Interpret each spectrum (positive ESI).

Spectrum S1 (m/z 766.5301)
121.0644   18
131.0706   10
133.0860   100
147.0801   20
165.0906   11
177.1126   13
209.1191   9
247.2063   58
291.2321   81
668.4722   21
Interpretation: Composition C39H76NO13+; not identified further. Likely class: Phenol ethers. Confidence 0.97. It comes off at 15.2 min.
Peaks: 121.0644 C8H9O+; 131.0706 C6H11O3+; 133.0860 C6H13O3+; 147.0801 C10H11O+; 165.0906 C10H13O2+; 177.1126 C8H17O4+; 247.2063 C17H27O+; 291.2321 C19H31O2+; 668.4722 C37H66NO9+ (C2H10O4 lost)

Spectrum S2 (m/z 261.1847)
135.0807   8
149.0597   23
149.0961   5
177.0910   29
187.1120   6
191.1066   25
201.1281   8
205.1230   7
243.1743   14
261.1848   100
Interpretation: Likely formula C17H24O2 ([M+H]+, ion C17H25O2+). Confidence 0.85. It comes off at 14.3 min.
Peaks: 135.0807 C9H11O+; 149.0597 C9H9O2+; 149.0961 C10H13O+; 177.0910 C11H13O2+ (C6H12 lost); 187.1120 C13H15O+ (C4H10O lost); 191.1066 C12H15O2+ (C5H10 lost); 201.1281 C14H17O+ (C3H8O lost); 205.1230 C13H17O2+ (C4H8 lost); 243.1743 C17H23O+ (H2O lost); 261.1848 C17H25O2+ precursor

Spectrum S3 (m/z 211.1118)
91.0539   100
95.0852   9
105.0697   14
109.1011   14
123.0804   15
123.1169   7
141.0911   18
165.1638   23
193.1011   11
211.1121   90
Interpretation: Composition C15H15O+; not identified further. Likely class: Linear 1,3-diarylpropanoids. Confidence 1.00. It comes off at 10.2 min.
Peaks: 91.0539 C7H7+; 95.0852 C7H11+; 105.0697 C8H9+; 123.0804 C8H11O+ (C7H4 lost); 193.1011 C15H13+ (H2O lost); 211.1121 C15H15O+ precursor

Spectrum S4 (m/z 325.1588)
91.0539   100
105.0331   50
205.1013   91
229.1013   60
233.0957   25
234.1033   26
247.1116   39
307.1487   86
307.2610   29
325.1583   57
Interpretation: Tentative composition C24H21O+. Confidence 0.78. It comes off at 14.7 min.
Peaks: 91.0539 C7H7+; 105.0331 C7H5O+; 205.1013 C16H13+; 229.1013 C18H13+ (C6H8O lost); 233.0957 C17H13O+ (C7H8 lost); 234.1033 C17H14O+•; 247.1116 C18H15O+ (C6H6 lost); 307.1487 C24H19+ (H2O lost); 325.1583 C24H21O+ precursor

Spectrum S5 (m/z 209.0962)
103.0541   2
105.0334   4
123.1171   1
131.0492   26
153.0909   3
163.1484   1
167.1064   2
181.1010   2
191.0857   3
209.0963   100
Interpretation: Likely formula C15H12O ([M+H]+, ion C15H13O+). Likely class: Linear 1,3-diarylpropanoids. Confidence 0.98. It comes off at 8.9 min.
Peaks: 103.0541 C8H7+; 105.0334 C7H5O+; 131.0492 C9H7O+ (C6H6 lost); 181.1010 C14H13+ (CO lost); 191.0857 C15H11+ (H2O lost); 209.0963 C15H13O+ precursor
Chance of each structure for C15H12O [M+H]+: Chalcone, O=C(C=Cc1ccccc1)c1ccccc1 0.48; none of these 0.52

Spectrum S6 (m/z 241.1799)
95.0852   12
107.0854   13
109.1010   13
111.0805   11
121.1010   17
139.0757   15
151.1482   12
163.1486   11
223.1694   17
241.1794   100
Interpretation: Composition C14H25O3+; not identified further. Confidence 1.00. It comes off at 8.9 min.
Peaks: 95.0852 C7H11+; 107.0854 C8H11+; 109.1010 C8H13+; 111.0805 C7H11O+; 121.1010 C9H13+; 139.0757 C8H11O2+; 151.1482 C11H19+ (C3H6O3 lost); 163.1486 C12H19+ (C2H6O3 lost); 223.1694 C14H23O2+ (H2O lost); 241.1794 C14H25O3+ precursor

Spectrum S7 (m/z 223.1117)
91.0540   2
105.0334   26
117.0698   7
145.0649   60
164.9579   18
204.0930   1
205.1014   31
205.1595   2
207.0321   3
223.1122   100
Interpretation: Likely formula C16H14O ([M+H]+, ion C16H15O+). Confidence 0.91. It comes off at 9.5 min.
Peaks: 105.0334 C7H5O+; 117.0698 C9H9+; 145.0649 C10H9O+ (C6H6 lost); 205.1014 C16H13+ (H2O lost); 223.1122 C16H15O+ precursor
Chance of each structure for C16H14O [M+H]+: Dypnone, CC(=CC(=O)c1ccccc1)c1ccccc1 0.27; 2-methyl-1,3-diphenylprop-2-en-1-one, CC(=Cc1ccccc1)C(=O)c1ccccc1 0.04; none of these 0.69

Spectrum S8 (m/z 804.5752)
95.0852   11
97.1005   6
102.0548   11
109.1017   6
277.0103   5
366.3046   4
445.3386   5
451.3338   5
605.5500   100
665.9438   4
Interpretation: Likely formula C43H79O10P ([M+NH4]+, ion C43H83NO10P+). Likely class: Glycerophospholipids. Confidence 0.99. It comes off at 11.8 min.
Peaks: 95.0852 C7H11+; 97.1005 C7H13+; 109.1017 C8H13+; 277.0103 C9H10O8P+; 451.3338 C27H48O3P+; 605.5500 C39H73O4+
Chance of each structure for C43H82NO10P [M+H]+: CCCCCCCCC=CCCCCCCCC(=O)OC(COC(=O)CCCCCCCCCCCCCCCCC)COP(=O)(O)OCC(NC)C(=O)O 0.10; PT(18:0/18:1(9Z)), CCCCCCCCC=CCCCCCCCC(=O)OC(COC(=O)CCCCCCCCCCCCCCCCC)COP(=O)(O)OC(C)C(N)C(=O)O 0.09; CCCCCCCCC=CCCCCCCCC(=O)OC(COC(=O)CCCCCCCCCCCCCCCCC)COP(=O)(O)OCCNCC(=O)O 0.04; none of these 0.77

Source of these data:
Species: Homo sapiens
Acquired on: LTQ Orbitrap Velos
Study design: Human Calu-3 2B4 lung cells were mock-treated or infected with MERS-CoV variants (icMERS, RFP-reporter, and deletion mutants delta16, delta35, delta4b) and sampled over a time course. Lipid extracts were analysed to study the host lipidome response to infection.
Treatment: MERS-CoV delta4b mutant infection
Time: 0 hours
Method: lipidomics, positive mode
Material: Calu-3 2B4 cells
Data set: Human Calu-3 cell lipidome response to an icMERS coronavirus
